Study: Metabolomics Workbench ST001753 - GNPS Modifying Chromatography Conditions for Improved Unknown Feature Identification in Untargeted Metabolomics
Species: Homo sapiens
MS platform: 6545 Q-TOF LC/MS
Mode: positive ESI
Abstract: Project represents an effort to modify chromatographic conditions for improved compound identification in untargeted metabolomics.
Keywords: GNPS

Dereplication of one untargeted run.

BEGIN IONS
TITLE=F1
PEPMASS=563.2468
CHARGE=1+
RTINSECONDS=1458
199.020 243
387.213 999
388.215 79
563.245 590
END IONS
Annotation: Main product ions: 387.213 C21H32NaO5+, 199.020 C6H8NaO6+. Ion C27H40NaO11+, likely [M+Na]+ of C27H40O11; structure open.
Candidates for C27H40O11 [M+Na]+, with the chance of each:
  11% Tetrahydroaldosterone-3-glucuronide, CC12CCC(OC3OC(C(=O)O)C(O)C(O)C3O)CC1CCC1C2C2CC3(C(O)O2)C(C(=O)CO)CCC13
  11% CC12CCC(O)CC1CCC1C2C(=O)CC2(C)C1CCC2(O)C(=O)COC1OC(C(=O)O)C(O)C(O)C1O
  78% not listed

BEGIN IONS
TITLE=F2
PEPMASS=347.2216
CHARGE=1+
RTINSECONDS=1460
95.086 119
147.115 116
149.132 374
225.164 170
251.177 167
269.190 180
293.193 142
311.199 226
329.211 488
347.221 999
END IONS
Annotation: Assigned ions: 329.211 C21H29O3+, 149.132 C11H17+. Ion formula C21H31O4+; adduct and structure open.

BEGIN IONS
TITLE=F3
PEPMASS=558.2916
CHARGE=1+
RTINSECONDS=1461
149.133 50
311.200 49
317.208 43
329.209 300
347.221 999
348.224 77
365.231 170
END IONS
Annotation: Fragment formulas: 365.231 C21H33O5+, 347.221 C21H31O4+, 149.133 C11H17+. Ion C27H44NO11+, likely [M+NH4]+ of C27H40O11; structure open. Likely class: Steroids and steroid derivatives.
Candidates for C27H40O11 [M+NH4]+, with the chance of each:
  38% CC12CCC(OC3OC(C(=O)O)C(O)C(O)C3O)CC1CCC1C2C(=O)CC2(C)C1CCC2(O)C(=O)CO
  21% CC12CCC(O)CC1CCC1C2C(=O)CC2(C)C1CCC2(O)C(=O)COC1OC(C(=O)O)C(O)C(O)C1O
  4% Tetrahydroaldosterone-3-glucuronide, CC12CCC(OC3OC(C(=O)O)C(O)C(O)C3O)CC1CCC1C2C2CC3(C(O)O2)C(C(=O)CO)CCC13
  37% not listed

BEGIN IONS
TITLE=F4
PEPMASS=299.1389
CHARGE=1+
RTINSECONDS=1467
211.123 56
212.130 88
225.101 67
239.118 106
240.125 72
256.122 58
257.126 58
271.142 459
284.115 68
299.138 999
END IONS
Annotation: Assigned ions: 271.142 C16H19N2O2+, 239.118 C15H15N2O+. C17H19N2O3+ fits the precursor and fragments; [M+H]+ of C17H18N2O3. Structure not assigned.

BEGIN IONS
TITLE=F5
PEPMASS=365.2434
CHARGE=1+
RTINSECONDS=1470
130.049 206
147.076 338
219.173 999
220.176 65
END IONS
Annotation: Fragments: 219.173 C15H23O+, 147.076 C5H11N2O3+, 130.049 C5H8NO3+. Ion C20H33N2O4+, likely [M+H]+ of C20H32N2O4; structure open. Likely class: Carboxylic acids and derivatives.
Candidates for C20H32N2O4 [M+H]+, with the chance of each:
  22% CC(C)(C)c1cc(CNC(CCC(N)=O)C(=O)O)cc(C(C)(C)C)c1O (in silico)
  78% not listed

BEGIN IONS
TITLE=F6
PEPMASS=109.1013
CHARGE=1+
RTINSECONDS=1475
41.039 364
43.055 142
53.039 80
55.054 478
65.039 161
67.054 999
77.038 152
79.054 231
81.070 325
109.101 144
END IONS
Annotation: Fragments: 67.054 C5H7+, 55.054 C4H7+, 41.039 C3H5+. Ion formula C8H13+; adduct and structure open.

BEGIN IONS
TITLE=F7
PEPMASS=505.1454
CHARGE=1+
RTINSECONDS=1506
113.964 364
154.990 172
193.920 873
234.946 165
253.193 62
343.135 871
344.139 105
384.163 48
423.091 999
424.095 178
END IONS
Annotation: Unassigned.

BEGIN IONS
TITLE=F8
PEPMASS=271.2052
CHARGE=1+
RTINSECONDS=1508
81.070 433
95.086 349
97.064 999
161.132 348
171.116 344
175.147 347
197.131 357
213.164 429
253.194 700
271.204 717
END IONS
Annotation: Fragments: 253.194 C19H25+, 97.064 C6H9O+. Ion formula C19H27O+; adduct and structure open. Likely class: Steroids and steroid derivatives.
Candidates, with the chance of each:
  30% Dehydroepiandrosterone, CC12CCC3C(CC=C4CC(O)CCC43C)C1CCC2=O as [M+H-H2O]+
  7% CC12CCCC=C1CCC1C2=CCC2(C)C(=O)CCC12 as [M+H]+
  5% CC12CCC3C(C(O)C=C4CCCCC43C)C1CCC2=O as [M+H-H2O]+
  4% CC12CCC3C(CC=C4CCCC(O)C43C)C1CCC2=O as [M+H-H2O]+
  3% CC12CCC3C(CC=C4CCC(O)CC43C)C1CCC2=O as [M+H-H2O]+
  51% not listed

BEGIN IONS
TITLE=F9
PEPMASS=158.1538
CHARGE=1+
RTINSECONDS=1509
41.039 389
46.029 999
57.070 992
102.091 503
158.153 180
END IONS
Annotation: Assigned ions: 102.091 C5H12NO+, 57.070 C4H9+, 46.029 CH4NO+, 41.039 C3H5+. Ion C9H20NO+, likely [M+H]+ of C9H19NO; structure open. Likely class: Carboxylic acids and derivatives.

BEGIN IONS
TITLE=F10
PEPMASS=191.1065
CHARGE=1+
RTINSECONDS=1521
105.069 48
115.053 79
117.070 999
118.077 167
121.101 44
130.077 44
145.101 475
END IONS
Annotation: Fragment formulas: 145.101 C11H13+, 117.070 C9H9+. Ion formula C12H15O2+; adduct and structure open.

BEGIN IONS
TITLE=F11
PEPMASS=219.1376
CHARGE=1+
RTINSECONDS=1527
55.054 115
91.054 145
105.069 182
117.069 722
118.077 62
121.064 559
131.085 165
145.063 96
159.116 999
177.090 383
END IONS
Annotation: Assigned ions: 177.090 C11H13O2+, 159.116 C12H15+, 121.064 C8H9O+, 117.069 C9H9+. Ion formula C14H19O2+; adduct and structure open.

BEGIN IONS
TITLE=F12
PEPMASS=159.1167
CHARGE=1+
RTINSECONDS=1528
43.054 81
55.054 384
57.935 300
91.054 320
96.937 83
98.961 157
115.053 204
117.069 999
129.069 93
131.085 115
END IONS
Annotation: Fragment formulas: 131.085 C10H11+, 129.069 C10H9+, 117.069 C9H9+, 115.053 C9H7+, 91.054 C7H7+, 55.054 C4H7+. Ion formula C12H15+; adduct and structure open.

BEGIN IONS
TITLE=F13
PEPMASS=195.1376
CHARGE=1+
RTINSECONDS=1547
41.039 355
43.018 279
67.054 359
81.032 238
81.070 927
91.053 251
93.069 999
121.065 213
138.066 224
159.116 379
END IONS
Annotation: Peaks explained: 159.116 C12H15+, 93.069 C7H9+, 81.070 C6H9+, 67.054 C5H7+, 43.018 C2H3O+, 41.039 C3H5+. Ion formula C12H19O2+; adduct and structure open.
Candidates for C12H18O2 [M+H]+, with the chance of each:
  5% Cnidilide, CCCCC1OC(=O)C2C=CCCC12
  4% CC1C=CC(C2(C)CCC(=O)O2)CC1 (in silico)
  4% C=C(C)C1CC=C(C)C(OC(C)=O)C1
  3% 4,7,7-trimethyl-1-oxaspiro[4.5]dec-3-en-2-one, CC1=CC(=O)OC12CCCC(C)(C)C2
  3% C=CC(C)CC=CC1(C)CCC(=O)O1 (in silico)
  81% not listed

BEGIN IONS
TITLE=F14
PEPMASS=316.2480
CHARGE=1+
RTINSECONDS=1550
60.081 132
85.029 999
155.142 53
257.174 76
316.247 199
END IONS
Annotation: Main product ions: 257.174 C14H25O4+, 155.142 C10H19O+, 85.029 C4H5O2+, 60.081 C3H10N+. Lipid CAR 10:0 (C17H33NO4, [M+H]+), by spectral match. Class: acylcarnitine.

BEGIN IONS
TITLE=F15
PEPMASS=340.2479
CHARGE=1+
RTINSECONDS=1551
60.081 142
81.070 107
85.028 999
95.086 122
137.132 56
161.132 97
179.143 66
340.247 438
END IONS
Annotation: Fragment formulas: 179.143 C12H19O+, 161.132 C12H17+, 95.086 C7H11+, 85.028 C4H5O2+, 81.070 C6H9+, 60.081 C3H10N+. Lipid: CAR 12:2 (C19H33NO4, [M+H]+).

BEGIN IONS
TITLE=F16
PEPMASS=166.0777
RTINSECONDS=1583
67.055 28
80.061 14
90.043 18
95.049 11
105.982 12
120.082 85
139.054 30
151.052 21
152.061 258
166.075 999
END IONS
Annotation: Not annotated.

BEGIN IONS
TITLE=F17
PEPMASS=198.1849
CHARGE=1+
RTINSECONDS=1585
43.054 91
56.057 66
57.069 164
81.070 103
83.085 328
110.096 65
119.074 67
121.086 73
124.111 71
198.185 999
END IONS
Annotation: Fragment formulas: 110.096 C7H12N+, 83.085 C6H11+, 81.070 C6H9+, 57.069 C4H9+, 43.054 C3H7+. Ion formula C12H24NO+; adduct and structure open.
Candidates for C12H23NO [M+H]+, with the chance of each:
  19% Azacyclotridecan-2-one, O=C1CCCCCCCCCCCN1
  12% N-Octyl-2-pyrrolidone, CCCCCCCCN1CCCC1=O
  69% not listed

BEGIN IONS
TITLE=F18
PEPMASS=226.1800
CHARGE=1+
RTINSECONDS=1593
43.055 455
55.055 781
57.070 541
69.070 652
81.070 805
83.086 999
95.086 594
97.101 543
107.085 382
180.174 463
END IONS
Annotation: Fragment formulas: 83.086 C6H11+, 81.070 C6H9+. Ion formula C13H24NO2+; adduct and structure open.

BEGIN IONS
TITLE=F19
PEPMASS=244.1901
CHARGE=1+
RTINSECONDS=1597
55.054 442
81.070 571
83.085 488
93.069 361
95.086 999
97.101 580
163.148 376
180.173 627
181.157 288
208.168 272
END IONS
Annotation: Main product ions: 97.101 C7H13+, 95.086 C7H11+. Ion C13H26NO3+, likely [M+H]+ of C13H25NO3; structure open. Likely class: Fatty Acyls.
Candidates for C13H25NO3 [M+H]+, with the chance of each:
  17% 13-amino-13-oxotridecanoic acid, NC(=O)CCCCCCCCCCCC(=O)O (in silico)
  83% not listed

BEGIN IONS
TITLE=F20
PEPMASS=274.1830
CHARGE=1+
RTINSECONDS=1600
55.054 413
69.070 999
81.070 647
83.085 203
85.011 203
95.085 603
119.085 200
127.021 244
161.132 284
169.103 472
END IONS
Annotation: Fragment formulas: 161.132 C12H17+, 127.021 C6H7OS+, 95.085 C7H11+, 81.070 C6H9+, 69.070 C5H9+, 55.054 C4H7+. Ion formula C14H28NO2S+; adduct and structure open.

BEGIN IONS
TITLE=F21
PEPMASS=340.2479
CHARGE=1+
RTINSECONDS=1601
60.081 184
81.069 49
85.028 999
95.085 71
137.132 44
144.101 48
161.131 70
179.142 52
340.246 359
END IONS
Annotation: Fragments: 85.028 C4H5O2+, 60.081 C3H10N+. Level 3: CAR 12:2 | C19H33NO4 | [M+H]+.

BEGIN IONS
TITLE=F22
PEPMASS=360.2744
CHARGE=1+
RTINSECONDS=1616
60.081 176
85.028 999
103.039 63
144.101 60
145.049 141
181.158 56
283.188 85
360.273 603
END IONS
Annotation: Fragments: 145.049 C6H9O4+, 103.039 C4H7O3+, 85.028 C4H5O2+, 60.081 C3H10N+. [M+H]+ of CAR 12:0;O, C19H37NO5 (rule-based lipid annotation). Only the carbons, unsaturation and extra oxygens of the chain are known.

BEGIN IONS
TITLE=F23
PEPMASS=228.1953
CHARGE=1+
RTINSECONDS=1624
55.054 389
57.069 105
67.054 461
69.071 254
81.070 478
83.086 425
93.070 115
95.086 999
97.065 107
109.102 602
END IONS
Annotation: Main product ions: 109.102 C8H13+, 95.086 C7H11+, 81.070 C6H9+, 67.054 C5H7+. Ion formula C13H26NO2+; adduct and structure open.

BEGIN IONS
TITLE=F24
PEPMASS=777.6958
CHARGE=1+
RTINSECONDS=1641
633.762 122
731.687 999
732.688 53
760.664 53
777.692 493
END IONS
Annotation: Ion formula C47H94NaO6+; adduct and structure open. Likely class: Carboxylic acids and derivatives.

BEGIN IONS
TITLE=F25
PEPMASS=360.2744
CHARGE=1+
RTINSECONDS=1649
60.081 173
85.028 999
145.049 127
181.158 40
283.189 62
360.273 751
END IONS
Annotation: Main product ions: 283.189 C16H27O4+, 145.049 C6H9O4+, 85.028 C4H5O2+, 60.081 C3H10N+. Fragments are those of a acylcarnitine. Mass fits CAR 12:0;O, C19H37NO5, as [M+H]+.

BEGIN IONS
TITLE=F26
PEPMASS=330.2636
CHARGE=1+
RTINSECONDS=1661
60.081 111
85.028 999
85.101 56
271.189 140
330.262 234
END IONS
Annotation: Fragment formulas: 271.189 C15H27O4+, 85.028 C4H5O2+, 60.081 C3H10N+. acylcarnitine; CAR 11:0; C18H35NO4; [M+H]+. Branching and the place of the chain on the backbone are not determined.

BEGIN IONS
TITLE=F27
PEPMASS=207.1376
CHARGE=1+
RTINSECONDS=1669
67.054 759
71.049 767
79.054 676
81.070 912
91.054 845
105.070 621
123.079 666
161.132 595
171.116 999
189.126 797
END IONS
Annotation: Main product ions: 171.116 C13H15+, 81.070 C6H9+. Ion formula C13H19O2+; adduct and structure open.

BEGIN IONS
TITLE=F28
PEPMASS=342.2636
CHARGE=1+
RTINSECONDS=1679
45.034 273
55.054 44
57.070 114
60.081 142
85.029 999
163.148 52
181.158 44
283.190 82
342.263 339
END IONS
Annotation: Fragments: 85.029 C4H5O2+, 45.034 C2H5O+. [M+H]+ of CAR 12:1, C19H35NO4 (rule-based lipid annotation).

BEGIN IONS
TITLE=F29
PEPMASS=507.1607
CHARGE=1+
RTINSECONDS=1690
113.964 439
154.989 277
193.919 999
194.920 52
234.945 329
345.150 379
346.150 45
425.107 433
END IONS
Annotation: Not annotated.

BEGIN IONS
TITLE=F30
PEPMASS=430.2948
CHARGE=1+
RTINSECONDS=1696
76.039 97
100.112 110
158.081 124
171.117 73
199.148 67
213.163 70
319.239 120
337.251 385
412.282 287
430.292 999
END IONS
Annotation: Fragments: 412.282 C26H38NO3+, 337.251 C24H33O+. Ion formula C26H40NO4+; adduct and structure open.
